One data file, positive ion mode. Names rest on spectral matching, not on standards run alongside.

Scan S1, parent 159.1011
Mz:159.1033 rel:210 annotation:C8H15O3+ precursor
Mz:141.0912 rel:999 annotation:C8H13O2+
Mz:123.0579 rel:41
Mz:113.0927 rel:140
Mz:99.0819 rel:100 annotation:C6H11O+
Mz:97.0661 rel:109 annotation:C6H9O+
Mz:85.0646 rel:40 annotation:C5H9O+
-> Ion C8H15O3+, likely [M+H]+ of C8H14O3; structure open. Confidence 0.86. Elutes at 98 s.

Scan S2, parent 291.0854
Mz:291.0854 rel:993 annotation:C15H15O6+ precursor
Mz:289.1794 rel:65
Mz:275.0566 rel:54
Mz:274.0621 rel:51
Mz:273.0544 rel:80
Mz:249.0494 rel:53
Mz:231.0684 rel:87
Mz:207.0651 rel:233 annotation:C11H11O4+
Mz:205.0856 rel:117
Mz:179.0962 rel:64
Mz:179.0035 rel:65
Mz:177.0494 rel:76
Mz:169.0506 rel:139 annotation:C8H9O4+
Mz:165.0541 rel:381 annotation:C9H9O3+
Mz:164.9893 rel:53
Mz:162.0653 rel:73
Mz:161.0473 rel:70
Mz:153.0584 rel:71
Mz:151.0388 rel:87 annotation:C8H7O3+
Mz:148.0524 rel:65
Mz:147.0461 rel:167
Mz:140.0417 rel:64
Mz:140.0103 rel:71
Mz:139.0392 rel:999 annotation:C7H7O3+
Mz:137.0971 rel:67
Mz:124.0541 rel:54
Mz:123.0425 rel:618 annotation:C7H7O2+
Mz:123.0180 rel:134
-> Formula C15H14O6, ion [M+H]+. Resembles epicatechin (Oc1cc(O)c2c(c1)OC(c1ccc(O)c(O)c1)C(O)C2) but not peak for peak; possibly an isomer. Could also be 3`,4,4`,5,7-Pentahydroxyflavan (Oc1cc(O)c2c(c1)OC(c1ccc(O)c(O)c1)CC2O). Class: Flavonoids. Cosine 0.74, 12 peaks. Elutes at 121 s.

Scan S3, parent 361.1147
Mz:344.0943 rel:45 annotation:C14H11FN7O3+
Mz:343.1533 rel:69
Mz:343.1018 rel:162
Mz:325.0992 rel:53 annotation:C14H10FN8O+
Mz:313.0775 rel:45 annotation:C12H9N8O3+
Mz:307.1643 rel:59
Mz:199.0629 rel:59
Mz:182.0506 rel:111
Mz:181.0498 rel:999
Mz:164.0748 rel:43
Mz:163.0742 rel:515
Mz:105.0358 rel:73 annotation:C4H6FO2+
-> Formula C14H13FN8O3 ([M+H]+), rings plus double bonds: 12. No structure assigned. Elutes at 131 s.

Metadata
Source: Homo sapiens
Instrument: maXis
Preparation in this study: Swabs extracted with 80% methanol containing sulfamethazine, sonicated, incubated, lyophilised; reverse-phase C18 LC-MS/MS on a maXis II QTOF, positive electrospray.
This injection: method: reverse phase C18, positive ESI, maXis II; extract: 80% methanol; material: skin swab; treatment: decomposition of donor body outdoors; clinical group: deceased
Title: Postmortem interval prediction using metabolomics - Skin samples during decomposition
